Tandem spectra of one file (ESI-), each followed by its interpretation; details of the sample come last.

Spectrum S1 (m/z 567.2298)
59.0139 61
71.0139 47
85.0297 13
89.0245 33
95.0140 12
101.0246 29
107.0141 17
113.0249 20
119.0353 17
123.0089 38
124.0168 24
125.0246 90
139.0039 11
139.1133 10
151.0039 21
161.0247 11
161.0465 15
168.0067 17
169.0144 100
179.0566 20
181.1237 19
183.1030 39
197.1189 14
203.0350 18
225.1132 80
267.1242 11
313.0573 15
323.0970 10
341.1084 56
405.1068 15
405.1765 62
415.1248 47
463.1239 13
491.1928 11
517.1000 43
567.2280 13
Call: Best ion formula, uncertain: C24H39O15-. Estimated probability 0.81. Energy setting: 27.5.
Fragment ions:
567.2280 = precursor
405.1765 = C18H29O10-
341.1084 = C12H21O11-
267.1242 = C14H19O5-
225.1132 = C12H17O4-
203.0350 = C11H7O4-
197.1189 = C11H17O3-
183.1030 = C10H15O3-
181.1237 = C11H17O2-
179.0566 = C6H11O6-
169.0144 = C7H5O5-
168.0067 = C7H4O5-•
161.0465 = C6H9O5-
161.0247 = C9H5O3-
139.1133 = C9H15O-
125.0246 = C6H5O3-
124.0168 = C6H4O3-•
119.0353 = C4H7O4-
113.0249 = C5H5O3-
101.0246 = C4H5O3-
95.0140 = C5H3O2-
89.0245 = C3H5O3-
85.0297 = C4H5O2-
71.0139 = C3H3O2-
59.0139 = C2H3O2-

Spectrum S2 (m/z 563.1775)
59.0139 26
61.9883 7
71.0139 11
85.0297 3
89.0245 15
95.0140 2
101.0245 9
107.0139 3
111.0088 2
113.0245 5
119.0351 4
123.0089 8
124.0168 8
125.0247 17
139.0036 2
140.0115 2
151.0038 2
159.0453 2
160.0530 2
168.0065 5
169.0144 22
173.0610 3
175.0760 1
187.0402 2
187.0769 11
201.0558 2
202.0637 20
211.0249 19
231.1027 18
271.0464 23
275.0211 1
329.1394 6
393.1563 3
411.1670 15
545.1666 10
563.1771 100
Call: The ion is C27H31O13-. Estimated probability 0.93. Energy setting: 27.5.
Fragment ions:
563.1771 = precursor
545.1666 = C27H29O12- (loss of H2O)
411.1670 = C20H27O9-
393.1563 = C20H25O8-
329.1394 = C19H21O5-
275.0211 = C13H7O7-
271.0464 = C11H11O8-
231.1027 = C14H15O3-
211.0249 = C9H7O6-
202.0637 = C12H10O3-•
201.0558 = C12H9O3-
187.0769 = C12H11O2-
187.0402 = C11H7O3-
175.0760 = C11H11O2-
173.0610 = C11H9O2-
169.0144 = C7H5O5-
168.0065 = C7H4O5-•
159.0453 = C10H7O2-
125.0247 = C6H5O3-
124.0168 = C6H4O3-•
119.0351 = C4H7O4-
113.0245 = C5H5O3-
111.0088 = C5H3O3-
101.0245 = C4H5O3-
95.0140 = C5H3O2-
89.0245 = C3H5O3-
85.0297 = C4H5O2-
71.0139 = C3H3O2-
59.0139 = C2H3O2-

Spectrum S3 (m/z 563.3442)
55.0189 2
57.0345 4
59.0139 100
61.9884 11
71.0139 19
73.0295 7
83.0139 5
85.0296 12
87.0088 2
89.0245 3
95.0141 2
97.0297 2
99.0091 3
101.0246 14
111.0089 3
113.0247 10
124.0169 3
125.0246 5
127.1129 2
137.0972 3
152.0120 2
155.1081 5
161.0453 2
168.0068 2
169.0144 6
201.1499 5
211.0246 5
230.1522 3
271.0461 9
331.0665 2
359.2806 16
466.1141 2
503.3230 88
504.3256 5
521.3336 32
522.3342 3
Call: The ion is C28H51O11-. Estimated probability 0.98. Energy setting: 27.5.
Fragment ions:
521.3336 = C26H49O10- (loss of C2H2O)
503.3230 = C26H47O9- (loss of C2H4O2)
359.2806 = C20H39O5-
271.0461 = C11H11O8-
211.0246 = C9H7O6-
201.1499 = C11H21O3-
169.0144 = C7H5O5-
155.1081 = C9H15O2-
125.0246 = C6H5O3-
113.0247 = C5H5O3-
101.0246 = C4H5O3-
85.0296 = C4H5O2-
83.0139 = C4H3O2-
73.0295 = C3H5O2-
71.0139 = C3H3O2-
59.0139 = C2H3O2-
57.0345 = C3H5O-

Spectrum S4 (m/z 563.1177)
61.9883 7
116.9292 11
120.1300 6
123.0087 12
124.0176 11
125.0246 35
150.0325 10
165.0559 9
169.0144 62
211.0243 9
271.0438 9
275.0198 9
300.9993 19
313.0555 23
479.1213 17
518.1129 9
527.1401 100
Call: Likely formula C23H28O14 ([M+Cl]-, ion C23H28ClO14-). Estimated probability 0.98. Energy setting: 27.5.
Candidates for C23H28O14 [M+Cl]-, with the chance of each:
6% COc1cc(C(O)C(CO)OC2OC(COC(=O)c3cc(O)c(O)c(O)c3)C(O)C(O)C2O)ccc1O
6% Debenzoylgalloylpaeoniflorin, CC12CC3(O)OC(O1)C1(CO)C3CC21OC1OC(COC(=O)c2cc(O)c(O)c(O)c2)C(O)C(O)C1O
3% COc1cc(C(O)C(O)CO)ccc1OC1OC(COC(=O)c2cc(O)c(O)c(O)c2)C(O)C(O)C1O (in silico)
85% none of these
Fragment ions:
527.1401 = C23H27O14- (loss of HCl)
479.1213 = C22H23O12- (loss of CH5ClO2)
275.0198 = C13H7O7-
211.0243 = C9H7O6-
169.0144 = C7H5O5-
165.0559 = C9H9O3-
150.0325 = C8H6O3-•
125.0246 = C6H5O3-
124.0176 = C6H4O3-•

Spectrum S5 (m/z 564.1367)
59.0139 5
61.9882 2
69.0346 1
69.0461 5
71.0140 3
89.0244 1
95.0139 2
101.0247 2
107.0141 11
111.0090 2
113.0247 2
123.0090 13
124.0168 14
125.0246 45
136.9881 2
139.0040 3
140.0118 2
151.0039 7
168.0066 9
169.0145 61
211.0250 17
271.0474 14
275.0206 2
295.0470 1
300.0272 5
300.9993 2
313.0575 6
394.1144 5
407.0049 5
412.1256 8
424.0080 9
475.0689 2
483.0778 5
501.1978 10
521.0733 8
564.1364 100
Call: Likely formula C25H27NO14 ([M-H]-, ion C25H26NO14-). Estimated probability 0.96. Energy setting: 27.5.
Fragment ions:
564.1364 = precursor
483.0778 = C20H19O14- (loss of C5H7N)
412.1256 = C18H22NO10-
394.1144 = C18H20NO9-
313.0575 = C13H13O9-
271.0474 = C11H11O8-
211.0250 = C9H7O6-
169.0145 = C7H5O5-
168.0066 = C7H4O5-•
125.0246 = C6H5O3-
124.0168 = C6H4O3-•
71.0140 = C3H3O2-
59.0139 = C2H3O2-

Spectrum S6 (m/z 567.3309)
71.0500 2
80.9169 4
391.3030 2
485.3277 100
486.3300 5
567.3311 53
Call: Unknown. Energy setting: 27.5.

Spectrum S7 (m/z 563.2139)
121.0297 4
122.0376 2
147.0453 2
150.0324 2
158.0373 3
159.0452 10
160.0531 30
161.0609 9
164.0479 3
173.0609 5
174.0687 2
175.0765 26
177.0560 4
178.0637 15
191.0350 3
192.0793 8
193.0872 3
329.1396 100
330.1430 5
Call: Likely formula C28H36O12 ([M-H]-, ion C28H35O12-). Likely class: Lignan glycosides. Estimated probability 0.98. Energy setting: 27.5.
Candidates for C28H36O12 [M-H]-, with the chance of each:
19% COc1cc(CC2COC(c3ccc(OC4OC(COC(C)=O)C(O)C(O)C4O)c(OC)c3)C2CO)ccc1O
81% none of these
Fragment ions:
329.1396 = C19H21O5-
178.0637 = C10H10O3-•
177.0560 = C10H9O3-
175.0765 = C11H11O2-
173.0609 = C11H9O2-
161.0609 = C10H9O2-
160.0531 = C10H8O2-•
159.0452 = C10H7O2-

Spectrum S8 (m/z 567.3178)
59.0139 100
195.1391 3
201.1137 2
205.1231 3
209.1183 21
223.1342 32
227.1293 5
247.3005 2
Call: Best ion formula, uncertain: C30H47O10-. Estimated probability 0.69. Energy setting: 27.5.
Fragment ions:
227.1293 = C12H19O4-
223.1342 = C13H19O3-
209.1183 = C12H17O3-
59.0139 = C2H3O2-

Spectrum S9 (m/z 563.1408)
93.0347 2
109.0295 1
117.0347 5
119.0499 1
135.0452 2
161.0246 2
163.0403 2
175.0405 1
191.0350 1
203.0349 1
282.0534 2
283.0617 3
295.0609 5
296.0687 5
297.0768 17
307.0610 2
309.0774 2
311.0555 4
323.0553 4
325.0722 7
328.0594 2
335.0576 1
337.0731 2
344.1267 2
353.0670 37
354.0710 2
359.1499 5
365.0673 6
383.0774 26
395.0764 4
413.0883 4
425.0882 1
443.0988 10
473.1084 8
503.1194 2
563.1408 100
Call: [M-H]- of C26H28O14: O=c1cc(-c2ccc(O)cc2)oc2c(C3OC(CO)C(O)C(O)C3O)c(O)c(C3OC(CO)C(O)C3O)c(O)c12, or an isomer much like it. Estimated probability 1.00. Energy setting: 27.5.
Candidates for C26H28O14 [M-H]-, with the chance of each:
14% Schaftoside, O=c1cc(-c2ccc(O)cc2)oc2c(C3OCC(O)C(O)C3O)c(O)c(C3OC(CO)C(O)C(O)C3O)c(O)c12
11% Isoschaftoside, O=c1cc(-c2ccc(O)cc2)oc2c(C3OC(CO)C(O)C(O)C3O)c(O)c(C3OCC(O)C(O)C3O)c(O)c12
5% Apigenin 6-C-glucoside 8-C-arabinoside, O=c1cc(-c2ccc(O)cc2)oc2c(C3OC(CO)C(O)C3O)c(O)c(C3OC(CO)C(O)C(O)C3O)c(O)c12
3% O=c1cc(-c2ccc(O)cc2)oc2c(C3OC(CO)C(O)C(O)C3O)c(O)c(C3OC(CO)C(O)C3O)c(O)c12
67% none of these
Fragment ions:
563.1408 = precursor
503.1194 = C24H23O12- (loss of C2H4O2)
473.1084 = C23H21O11- (loss of C3H6O3)
443.0988 = C22H19O10-
413.0883 = C21H17O9-
395.0764 = C21H15O8-
383.0774 = C20H15O8-
365.0673 = C20H13O7-
359.1499 = C20H23O6-
353.0670 = C19H13O7-
337.0731 = C19H13O6-
325.0722 = C18H13O6-
323.0553 = C18H11O6-
311.0555 = C17H11O6-
309.0774 = C18H13O5-
307.0610 = C18H11O5-
297.0768 = C17H13O5-
296.0687 = C17H12O5-•
295.0609 = C17H11O5-
283.0617 = C16H11O5-
191.0350 = C10H7O4-
163.0403 = C9H7O3-
161.0246 = C9H5O3-
135.0452 = C8H7O2-
117.0347 = C8H5O-
93.0347 = C6H5O-

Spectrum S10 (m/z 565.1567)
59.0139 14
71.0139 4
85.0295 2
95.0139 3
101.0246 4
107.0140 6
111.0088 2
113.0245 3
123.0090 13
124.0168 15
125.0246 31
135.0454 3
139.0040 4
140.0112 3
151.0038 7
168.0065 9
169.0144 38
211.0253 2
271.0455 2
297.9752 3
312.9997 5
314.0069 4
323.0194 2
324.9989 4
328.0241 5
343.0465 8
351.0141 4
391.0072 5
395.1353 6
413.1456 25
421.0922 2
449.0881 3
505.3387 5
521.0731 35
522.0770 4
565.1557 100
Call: Likely formula C26H30O14 ([M-H]-, ion C26H29O14-). Estimated probability 0.94. Energy setting: 27.5.
Fragment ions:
565.1557 = precursor
449.0881 = C24H17O9-
421.0922 = C23H17O8-
413.1456 = C19H25O10-
395.1353 = C19H23O9-
343.0465 = C17H11O8-
271.0455 = C11H11O8-
211.0253 = C9H7O6-
169.0144 = C7H5O5-
168.0065 = C7H4O5-•
135.0454 = C8H7O2-
125.0246 = C6H5O3-
124.0168 = C6H4O3-•
113.0245 = C5H5O3-
111.0088 = C5H3O3-
101.0246 = C4H5O3-
95.0139 = C5H3O2-
85.0295 = C4H5O2-
71.0139 = C3H3O2-
59.0139 = C2H3O2-

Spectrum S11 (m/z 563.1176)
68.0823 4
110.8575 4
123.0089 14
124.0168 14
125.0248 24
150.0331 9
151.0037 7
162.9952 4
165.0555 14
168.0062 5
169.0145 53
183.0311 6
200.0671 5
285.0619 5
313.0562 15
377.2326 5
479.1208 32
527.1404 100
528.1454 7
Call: Likely formula C23H28O14 ([M+Cl]-, ion C23H28ClO14-). Estimated probability 0.99. Energy setting: 27.5.
Candidates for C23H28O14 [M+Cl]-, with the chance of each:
6% COc1cc(C(O)C(CO)OC2OC(COC(=O)c3cc(O)c(O)c(O)c3)C(O)C(O)C2O)ccc1O
6% Debenzoylgalloylpaeoniflorin, CC12CC3(O)OC(O1)C1(CO)C3CC21OC1OC(COC(=O)c2cc(O)c(O)c(O)c2)C(O)C(O)C1O
3% COc1cc(C(O)C(O)CO)ccc1OC1OC(COC(=O)c2cc(O)c(O)c(O)c2)C(O)C(O)C1O (in silico)
85% none of these
Fragment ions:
527.1404 = C23H27O14- (loss of HCl)
479.1208 = C22H23O12- (loss of CH5ClO2)
313.0562 = C13H13O9-
285.0619 = C12H13O8-
183.0311 = C8H7O5-
169.0145 = C7H5O5-
165.0555 = C9H9O3-
162.9952 = C9H4ClO-
125.0248 = C6H5O3-
124.0168 = C6H4O3-•

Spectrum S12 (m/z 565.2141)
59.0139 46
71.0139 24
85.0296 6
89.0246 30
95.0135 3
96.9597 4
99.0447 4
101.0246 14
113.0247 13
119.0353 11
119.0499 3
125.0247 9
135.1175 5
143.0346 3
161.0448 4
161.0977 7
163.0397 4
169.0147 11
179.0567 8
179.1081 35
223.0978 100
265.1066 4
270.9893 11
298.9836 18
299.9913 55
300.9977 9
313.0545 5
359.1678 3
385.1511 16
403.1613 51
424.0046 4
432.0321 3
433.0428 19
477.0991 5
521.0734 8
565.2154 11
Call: The ion is C24H37O15-. Estimated probability 1.00. Energy setting: 27.5.
Fragment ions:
565.2154 = precursor
403.1613 = C18H27O10-
385.1511 = C18H25O9-
223.0978 = C12H15O4-
179.1081 = C11H15O2-
179.0567 = C6H11O6-
169.0147 = C7H5O5-
161.0977 = C11H13O-
135.1175 = C10H15-
125.0247 = C6H5O3-
119.0353 = C4H7O4-
113.0247 = C5H5O3-
101.0246 = C4H5O3-
89.0246 = C3H5O3-
85.0296 = C4H5O2-
71.0139 = C3H3O2-
59.0139 = C2H3O2-

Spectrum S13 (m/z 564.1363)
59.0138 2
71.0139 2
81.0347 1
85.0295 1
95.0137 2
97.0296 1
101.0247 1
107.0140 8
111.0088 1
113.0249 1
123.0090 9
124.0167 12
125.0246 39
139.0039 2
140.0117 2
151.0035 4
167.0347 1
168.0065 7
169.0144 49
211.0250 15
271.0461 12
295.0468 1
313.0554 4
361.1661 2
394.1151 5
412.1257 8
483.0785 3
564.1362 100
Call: Likely formula C25H27NO14 ([M-H]-, ion C25H26NO14-). Estimated probability 0.97. Energy setting: 27.5.
Fragment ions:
564.1362 = precursor
483.0785 = C20H19O14- (loss of C5H7N)
412.1257 = C18H22NO10-
394.1151 = C18H20NO9-
271.0461 = C11H11O8-
211.0250 = C9H7O6-
169.0144 = C7H5O5-
168.0065 = C7H4O5-•
125.0246 = C6H5O3-
124.0167 = C6H4O3-•
71.0139 = C3H3O2-

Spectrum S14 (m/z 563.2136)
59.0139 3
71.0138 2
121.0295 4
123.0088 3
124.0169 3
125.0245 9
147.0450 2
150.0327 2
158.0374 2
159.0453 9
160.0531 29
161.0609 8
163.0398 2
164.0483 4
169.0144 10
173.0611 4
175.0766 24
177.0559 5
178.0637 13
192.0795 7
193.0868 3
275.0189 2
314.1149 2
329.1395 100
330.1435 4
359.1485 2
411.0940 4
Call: Likely formula C28H36O12 ([M-H]-, ion C28H35O12-). Likely class: Lignan glycosides. Estimated probability 0.97. Energy setting: 27.5.
Candidates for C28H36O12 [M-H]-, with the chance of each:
19% COc1cc(CC2COC(c3ccc(OC4OC(COC(C)=O)C(O)C(O)C4O)c(OC)c3)C2CO)ccc1O
81% none of these
Fragment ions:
329.1395 = C19H21O5-
178.0637 = C10H10O3-•
177.0559 = C10H9O3-
175.0766 = C11H11O2-
169.0144 = C7H5O5-
161.0609 = C10H9O2-
160.0531 = C10H8O2-•
159.0453 = C10H7O2-
125.0245 = C6H5O3-

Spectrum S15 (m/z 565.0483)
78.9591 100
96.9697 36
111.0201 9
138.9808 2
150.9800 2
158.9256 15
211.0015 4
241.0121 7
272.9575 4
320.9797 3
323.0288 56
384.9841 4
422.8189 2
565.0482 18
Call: Level 2: Uridine diphosphate glucose | C15H24N2O17P2 | [M-H]- | O=c1ccn(C2OC(COP(=O)(O)OP(=O)(O)OC3OC(CO)C(O)C(O)C3O)C(O)C2O)c(=O)[nH]1 A positional isomer or stereoisomer could give the same spectrum. Compound class: Nucleosides, nucleotides, and analogues > Pyrimidine nucleotides. Energy setting: 27.5.
Fragment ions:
565.0482 = precursor
384.9841 = C9H11N2O11P2-
323.0288 = C9H12N2O9P-
272.9575 = C5H7O9P2-
241.0121 = C6H10O8P-
211.0015 = C5H8O7P-
150.9800 = C3H4O5P-
138.9808 = C2H4O5P-
111.0201 = C4H3N2O2-
96.9697 = H2O4P-
78.9591 = O3P-

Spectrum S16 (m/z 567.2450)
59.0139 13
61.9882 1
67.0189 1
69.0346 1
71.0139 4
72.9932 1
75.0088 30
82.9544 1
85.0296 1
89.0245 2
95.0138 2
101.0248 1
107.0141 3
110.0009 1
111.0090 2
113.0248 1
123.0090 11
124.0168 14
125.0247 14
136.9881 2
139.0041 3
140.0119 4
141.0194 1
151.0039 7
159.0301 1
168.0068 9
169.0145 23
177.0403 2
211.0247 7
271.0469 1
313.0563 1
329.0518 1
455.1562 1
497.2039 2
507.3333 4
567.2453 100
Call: Likely formula C28H40O12 ([M-H]-, ion C28H39O12-). Estimated probability 0.97. Energy setting: 27.5.
Fragment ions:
567.2453 = precursor
497.2039 = C24H33O11- (loss of C4H6O)
455.1562 = C21H27O11-
271.0469 = C11H11O8-
211.0247 = C9H7O6-
177.0403 = C6H9O6-
169.0145 = C7H5O5-
168.0068 = C7H4O5-•
141.0194 = C6H5O4-
140.0119 = C6H4O4-•
125.0247 = C6H5O3-
124.0168 = C6H4O3-•
111.0090 = C5H3O3-
95.0138 = C5H3O2-
89.0245 = C3H5O3-
75.0088 = C2H3O3-
72.9932 = C2HO3-
71.0139 = C3H3O2-
59.0139 = C2H3O2-

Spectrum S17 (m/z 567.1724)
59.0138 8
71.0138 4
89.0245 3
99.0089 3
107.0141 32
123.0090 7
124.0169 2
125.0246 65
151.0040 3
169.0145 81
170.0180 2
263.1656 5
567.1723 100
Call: Likely formula C26H32O14 ([M-H]-, ion C26H31O14-). Estimated probability 0.98. Energy setting: 27.5.
Fragment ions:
567.1723 = precursor
263.1656 = C16H23O3-
169.0145 = C7H5O5-
125.0246 = C6H5O3-
89.0245 = C3H5O3-
71.0138 = C3H3O2-
59.0138 = C2H3O2-

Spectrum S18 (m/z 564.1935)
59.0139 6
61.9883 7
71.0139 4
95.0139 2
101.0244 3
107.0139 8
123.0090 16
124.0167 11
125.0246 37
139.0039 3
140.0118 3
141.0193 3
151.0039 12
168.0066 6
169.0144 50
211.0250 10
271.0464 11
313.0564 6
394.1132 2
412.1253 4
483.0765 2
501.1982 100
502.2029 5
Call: Formula only (level 4): ion C23H34NO15-; adduct uncertain. Energy setting: 27.5.
Fragment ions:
412.1253 = C18H22NO10-
313.0564 = C13H13O9-
271.0464 = C11H11O8-
211.0250 = C9H7O6-
169.0144 = C7H5O5-
125.0246 = C6H5O3-
124.0167 = C6H4O3-•
59.0139 = C2H3O2-

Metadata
Source given for the study: Stachyurus yunnanensis
MS platform: Q Exactive
Study: Reference metabolome of Stachyurus yunnanensis, several tissues, redundant spectra removed
